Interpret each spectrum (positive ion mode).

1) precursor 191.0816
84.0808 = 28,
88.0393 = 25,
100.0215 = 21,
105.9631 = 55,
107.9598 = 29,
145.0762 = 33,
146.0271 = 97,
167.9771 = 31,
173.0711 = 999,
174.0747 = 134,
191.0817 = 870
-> C10H11N2O2+; most likely C10H10N2O2 as [M+H]+. No structure assigned. Estimated probability 0.95. Observed at 48 s.
Chance of each structure for C10H10N2O2 [M+H]+: 25% Procodazole, O=C(O)CCc1nc2ccccc2[nH]1; 3% 2-[(1S)-1-hydroxyethyl]-1H-quinazolin-4-one, CC(O)c1nc(O)c2ccccc2n1; 72% not listed

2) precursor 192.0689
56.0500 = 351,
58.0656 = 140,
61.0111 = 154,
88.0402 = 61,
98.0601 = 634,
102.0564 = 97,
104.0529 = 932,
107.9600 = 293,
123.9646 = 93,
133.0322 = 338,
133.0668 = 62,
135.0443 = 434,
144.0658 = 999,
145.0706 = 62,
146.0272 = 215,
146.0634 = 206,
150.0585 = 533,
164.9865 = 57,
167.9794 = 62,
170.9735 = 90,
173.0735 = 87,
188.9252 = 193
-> C7H13NO3S, seen as [M+H]+. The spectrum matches N-acetyl-dl-methionine, CSCCC(NC(C)=O)C(=O)O (MSI level 2). Belongs to Organic acids and derivatives > Carboxylic acids and derivatives. Observed at 63 s.

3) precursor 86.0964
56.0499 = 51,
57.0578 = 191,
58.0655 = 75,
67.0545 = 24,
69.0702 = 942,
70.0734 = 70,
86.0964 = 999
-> Ion formula C5H12N+; adduct and structure open. Estimated probability 1.00. Observed at 25 s.

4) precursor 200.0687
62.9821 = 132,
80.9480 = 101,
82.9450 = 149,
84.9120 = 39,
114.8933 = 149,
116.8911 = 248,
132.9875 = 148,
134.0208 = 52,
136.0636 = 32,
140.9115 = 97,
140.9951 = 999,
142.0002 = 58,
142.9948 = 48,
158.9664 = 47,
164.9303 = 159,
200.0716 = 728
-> Unassigned. Observed at 20 s.

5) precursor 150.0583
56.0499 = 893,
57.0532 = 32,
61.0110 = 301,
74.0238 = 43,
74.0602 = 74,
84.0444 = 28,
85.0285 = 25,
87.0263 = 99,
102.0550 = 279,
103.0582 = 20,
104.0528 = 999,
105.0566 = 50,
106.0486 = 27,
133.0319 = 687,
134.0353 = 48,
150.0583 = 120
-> Losses: H3N (ammonia) to 133.0319, CH2O2 (formic acid (or H2O + CO)) to 104.0528, CH4S (methanethiol) to 102.0550. Level 2: Methionine | C5H11NO2S | [M+H]+ | C(=O)(O)C(N)CCSC. Class: Organic acids and derivatives > Carboxylic acids and derivatives. Observed at 24 s.

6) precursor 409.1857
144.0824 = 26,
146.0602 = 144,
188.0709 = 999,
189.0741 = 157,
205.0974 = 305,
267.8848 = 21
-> Ion formula C22H25N4O4+; adduct and structure open. Class: Indoles and derivatives. Estimated probability 0.99. Observed at 63 s.
Chance of each structure for C11H12N2O2 [2M+H]+: 30% Tryptophan, NC(Cc1c[nH]c2ccccc12)C(=O)O; 70% not listed

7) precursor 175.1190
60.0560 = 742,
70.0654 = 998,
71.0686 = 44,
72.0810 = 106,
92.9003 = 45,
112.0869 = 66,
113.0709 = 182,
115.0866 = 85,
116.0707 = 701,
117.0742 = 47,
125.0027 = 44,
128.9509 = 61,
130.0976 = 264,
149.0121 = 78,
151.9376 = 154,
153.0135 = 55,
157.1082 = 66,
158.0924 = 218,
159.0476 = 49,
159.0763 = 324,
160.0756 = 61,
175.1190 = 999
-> [M+H]+ of C6H14N4O2. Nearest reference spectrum Arginine, N=C(N)NCCCC(N)C(=O)O; the fit is partial, so an isomer is as likely. Belongs to Carboxylic acids and derivatives. Observed at 45 s.

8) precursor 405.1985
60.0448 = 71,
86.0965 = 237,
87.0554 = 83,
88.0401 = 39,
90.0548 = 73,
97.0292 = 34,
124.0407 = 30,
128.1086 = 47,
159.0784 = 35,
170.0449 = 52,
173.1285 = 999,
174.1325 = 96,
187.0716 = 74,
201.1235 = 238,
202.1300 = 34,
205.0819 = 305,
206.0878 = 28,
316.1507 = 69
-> Peaks explained: 205.0819 C7H13N2O5+, 173.1285 C8H17N2O2+. C16H29N4O8+; most likely C16H28N4O8 as [M+H]+. No structure assigned. Class: Polypeptides. Estimated probability 1.00. Observed at 51 s.
Chance of each structure for C16H28N4O8 [M+H]+: 17% CC(C)CC(NC(=O)C(N)CO)C(=O)NC(CC(=O)O)C(=O)NC(C)C(=O)O (in silico); 83% not listed

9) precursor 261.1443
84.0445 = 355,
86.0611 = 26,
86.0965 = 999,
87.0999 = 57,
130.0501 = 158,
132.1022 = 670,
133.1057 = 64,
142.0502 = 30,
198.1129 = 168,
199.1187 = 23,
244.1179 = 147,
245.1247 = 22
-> Neutral losses: C5H7NO3 (pyroglutamic acid) to 132.1022. Diagnostic: 86.0965 leucine/isoleucine immonium. C11H20N2O5, seen as [M+H]+. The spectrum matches gamma-Glutamylleucine, CC(C)CC(NC(=O)CCC(N)C(=O)O)C(=O)O (MSI level 2). A positional isomer or stereoisomer could give the same spectrum. (Organic acids and derivatives > Carboxylic acids and derivatives). Observed at 67 s.

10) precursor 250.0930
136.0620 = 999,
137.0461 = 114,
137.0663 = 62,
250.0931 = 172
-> Ion formula C10H12N5O3+; adduct and structure open. Estimated probability 1.00. Observed at 33 s.
Chance of each structure: 30% Adenosine, Nc1ncnc2c1ncn2C1OC(CO)C(O)C1O as [M+H-H2O]+; 7% Nc1ncnc2c1ncn2C1OC(CO)=CC1O as [M+H]+; 5% 5-(6-aminopurin-9-yl)-3-hydroxyoxolane-2-carbaldehyde, Nc1ncnc2c1ncn2C1CC(O)C(C=O)O1 as [M+H]+; 58% not listed

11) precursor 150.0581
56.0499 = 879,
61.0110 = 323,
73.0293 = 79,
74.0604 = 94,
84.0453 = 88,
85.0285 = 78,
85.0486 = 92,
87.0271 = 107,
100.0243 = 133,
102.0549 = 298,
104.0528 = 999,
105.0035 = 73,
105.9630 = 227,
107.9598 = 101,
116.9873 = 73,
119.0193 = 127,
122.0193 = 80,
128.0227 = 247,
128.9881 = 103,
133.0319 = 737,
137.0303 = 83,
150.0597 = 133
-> C5H11NO2S, [M+H]+: Methionine or an isomer (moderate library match). CSCCC(N)C(=O)O. Class: Organic acids and derivatives > Carboxylic acids and derivatives. Observed at 44 s.

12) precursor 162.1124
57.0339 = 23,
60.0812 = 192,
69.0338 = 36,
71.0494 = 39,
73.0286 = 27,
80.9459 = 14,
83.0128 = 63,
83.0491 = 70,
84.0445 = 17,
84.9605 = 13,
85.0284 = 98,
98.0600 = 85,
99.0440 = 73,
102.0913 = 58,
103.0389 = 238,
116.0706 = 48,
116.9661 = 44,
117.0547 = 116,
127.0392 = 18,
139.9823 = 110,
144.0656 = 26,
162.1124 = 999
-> Peaks explained: 117.0547 C5H9O3+, 103.0389 C4H7O3+, 85.0284 C4H5O2+, 60.0812 C3H10N+. Ion formula C7H16NO3+; adduct and structure open. Estimated probability 1.00. Observed at 42 s.

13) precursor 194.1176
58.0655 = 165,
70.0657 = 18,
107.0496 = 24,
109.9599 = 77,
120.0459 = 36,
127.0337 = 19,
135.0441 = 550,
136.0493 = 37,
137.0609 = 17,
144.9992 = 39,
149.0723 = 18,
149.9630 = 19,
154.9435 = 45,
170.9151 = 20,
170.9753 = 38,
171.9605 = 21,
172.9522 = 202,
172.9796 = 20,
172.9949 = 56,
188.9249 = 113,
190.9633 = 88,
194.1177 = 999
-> Peaks explained: 135.0441 C8H7O2+, 107.0496 C7H7O+, 58.0655 C3H8N+. C11H16NO2+; most likely C11H15NO2 as [M+H]+. No structure assigned. Estimated probability 0.90. Observed at 44 s.

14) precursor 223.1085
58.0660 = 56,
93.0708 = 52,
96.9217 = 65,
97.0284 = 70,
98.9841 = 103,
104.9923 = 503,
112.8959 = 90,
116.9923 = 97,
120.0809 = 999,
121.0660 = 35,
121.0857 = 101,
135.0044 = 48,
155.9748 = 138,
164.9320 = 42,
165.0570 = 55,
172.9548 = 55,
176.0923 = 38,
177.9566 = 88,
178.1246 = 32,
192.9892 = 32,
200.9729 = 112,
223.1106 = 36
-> C11H15N2O3+; most likely C11H14N2O3 as [M+H]+. No structure assigned. Class: Carboxylic acids and derivatives. Estimated probability 0.90. Observed at 43 s.
Chance of each structure for C11H14N2O3 [M+H]+: 11% Glycyl-phenylalanine, NCC(=O)NC(Cc1ccccc1)C(=O)O; 89% not listed

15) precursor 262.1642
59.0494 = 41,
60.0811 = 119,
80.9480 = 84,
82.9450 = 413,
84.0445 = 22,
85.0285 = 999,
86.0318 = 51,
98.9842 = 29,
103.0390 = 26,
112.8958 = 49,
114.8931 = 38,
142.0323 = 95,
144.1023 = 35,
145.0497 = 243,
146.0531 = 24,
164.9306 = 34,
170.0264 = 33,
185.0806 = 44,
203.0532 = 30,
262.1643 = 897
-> [M+H]+ of CAR 5:0;O, C12H23NO5 (rule-based lipid annotation). The places of the oxygens and of any double bond are not determined. Observed at 31 s.

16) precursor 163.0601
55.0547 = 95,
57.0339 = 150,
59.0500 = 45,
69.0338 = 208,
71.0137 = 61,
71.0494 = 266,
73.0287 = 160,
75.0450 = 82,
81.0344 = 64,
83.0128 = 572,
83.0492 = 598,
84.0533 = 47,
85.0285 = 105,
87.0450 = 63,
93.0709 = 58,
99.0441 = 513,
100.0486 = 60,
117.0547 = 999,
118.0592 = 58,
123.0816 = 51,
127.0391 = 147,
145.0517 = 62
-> Ion formula C6H11O5+; adduct and structure open. Estimated probability 1.00. Observed at 3 s.

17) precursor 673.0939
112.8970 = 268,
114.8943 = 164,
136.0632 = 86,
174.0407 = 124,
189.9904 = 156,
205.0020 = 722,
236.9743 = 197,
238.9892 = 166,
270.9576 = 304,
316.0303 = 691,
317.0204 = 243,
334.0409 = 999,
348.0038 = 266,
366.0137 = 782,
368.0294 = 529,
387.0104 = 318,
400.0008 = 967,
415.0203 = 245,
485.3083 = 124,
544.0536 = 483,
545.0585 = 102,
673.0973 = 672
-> Unassigned. Observed at 26 s.

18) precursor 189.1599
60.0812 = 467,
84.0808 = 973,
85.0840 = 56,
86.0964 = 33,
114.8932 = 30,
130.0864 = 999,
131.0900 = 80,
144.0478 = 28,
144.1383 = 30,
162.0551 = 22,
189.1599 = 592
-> Level 2: Nepsilon,nepsilon,nepsilon-trimethyllysine | C9H20N2O2 | [M+H]+ | C[N+](C)(C)CCCCC(N)C(=O)[O-] No standard was run, so an isomer is possible. Belongs to Organic acids and derivatives > Carboxylic acids and derivatives. Observed at 29 s.

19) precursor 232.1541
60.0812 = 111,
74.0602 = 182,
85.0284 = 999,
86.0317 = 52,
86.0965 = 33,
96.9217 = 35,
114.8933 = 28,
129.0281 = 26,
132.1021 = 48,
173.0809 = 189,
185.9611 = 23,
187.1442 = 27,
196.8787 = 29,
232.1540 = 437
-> Main product ions: 173.0809 C8H13O4+, 85.0284 C4H5O2+. Fragments are those of a acylcarnitine. Mass fits CAR 4:0, C11H21NO4, as [M+H]+. Observed at 43 s.

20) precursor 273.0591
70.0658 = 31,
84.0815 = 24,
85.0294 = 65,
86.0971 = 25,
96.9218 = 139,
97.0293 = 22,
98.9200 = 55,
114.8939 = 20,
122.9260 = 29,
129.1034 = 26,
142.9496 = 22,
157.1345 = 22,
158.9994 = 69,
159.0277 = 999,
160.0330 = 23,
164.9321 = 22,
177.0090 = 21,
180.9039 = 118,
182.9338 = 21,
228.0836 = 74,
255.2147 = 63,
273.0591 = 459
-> Unknown. Observed at 41 s.

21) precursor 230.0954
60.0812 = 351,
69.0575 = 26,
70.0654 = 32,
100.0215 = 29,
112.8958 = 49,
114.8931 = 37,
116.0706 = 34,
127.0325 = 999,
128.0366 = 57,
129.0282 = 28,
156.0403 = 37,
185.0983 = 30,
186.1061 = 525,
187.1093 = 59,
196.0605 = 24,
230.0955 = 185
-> Fragments: 186.1061 C8H16N3S+, 127.0325 C5H7N2S+. [M+H]+, C9H15N3O2S, C[N+](C)(C)C(Cc1cnc([S-])[nH]1)C(=O)O, Ergothioneine [level 2] A positional isomer or stereoisomer could give the same spectrum. Belongs to Carboxylic acids and derivatives. Observed at 24 s.

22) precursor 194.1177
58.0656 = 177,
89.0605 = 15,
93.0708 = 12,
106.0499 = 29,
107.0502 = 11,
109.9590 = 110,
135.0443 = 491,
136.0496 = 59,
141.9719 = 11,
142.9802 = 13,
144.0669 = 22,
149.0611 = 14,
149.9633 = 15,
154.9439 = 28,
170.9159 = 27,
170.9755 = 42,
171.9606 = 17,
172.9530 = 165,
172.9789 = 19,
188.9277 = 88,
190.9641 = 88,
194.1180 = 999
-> Assigned ions: 135.0443 C8H7O2+, 58.0656 C3H8N+. Ion formula C11H16NO2+; adduct and structure open. Estimated probability 0.99. Observed at 65 s.

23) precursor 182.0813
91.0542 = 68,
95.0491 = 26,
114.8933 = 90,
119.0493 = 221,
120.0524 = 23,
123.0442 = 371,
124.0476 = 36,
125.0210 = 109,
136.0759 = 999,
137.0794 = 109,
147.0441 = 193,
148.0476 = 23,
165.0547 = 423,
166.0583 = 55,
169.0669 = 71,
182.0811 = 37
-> Assigned ions: 165.0547 C9H9O3+, 136.0759 C8H10NO+, 123.0442 C7H7O2+, 119.0493 C8H7O+. Putatively Tyrosine (C9H11NO3, [M+H]+): NC(Cc1ccc(O)cc1)C(=O)O. Belongs to Carboxylic acids and derivatives. Observed at 22 s.

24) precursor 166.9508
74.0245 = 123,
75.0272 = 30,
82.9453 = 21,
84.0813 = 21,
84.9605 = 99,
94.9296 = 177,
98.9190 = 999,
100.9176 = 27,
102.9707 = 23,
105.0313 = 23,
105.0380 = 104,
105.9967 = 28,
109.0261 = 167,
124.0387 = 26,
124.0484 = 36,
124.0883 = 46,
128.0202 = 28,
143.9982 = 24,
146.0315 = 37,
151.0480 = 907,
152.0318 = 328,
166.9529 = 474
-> Unassigned. Observed at 20 s.

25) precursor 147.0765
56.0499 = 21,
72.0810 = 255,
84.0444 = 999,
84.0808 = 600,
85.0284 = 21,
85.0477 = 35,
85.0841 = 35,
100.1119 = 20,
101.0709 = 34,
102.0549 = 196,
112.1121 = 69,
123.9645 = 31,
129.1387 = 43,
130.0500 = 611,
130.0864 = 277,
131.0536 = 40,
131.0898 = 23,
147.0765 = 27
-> Glutamine, NC(=O)CCC(N)C(=O)O; C5H10N2O3, [M+H]+. No standard was run. Class: Carboxylic acids and derivatives. Estimated probability 0.91. Observed at 46 s.
Chance of each structure for C5H10N2O3 [M+H]+: 91% Glutamine, NC(=O)CCC(N)C(=O)O; 9% not listed

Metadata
Organism or sample type: Mus musculus
Instrument: Q-Exactive
Preparation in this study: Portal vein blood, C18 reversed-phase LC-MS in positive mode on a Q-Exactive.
Material: portal vein blood
Medium: high-fat diet
Latitude and longitude as deposited: 32.84 N, 117.26 W
Time: 6 weeks
Genotype: LDLR knockout
Treatment: intermittent hypoxia (IHH)
Method: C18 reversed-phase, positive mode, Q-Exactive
Project: Mouse Blood Metabolites
Repository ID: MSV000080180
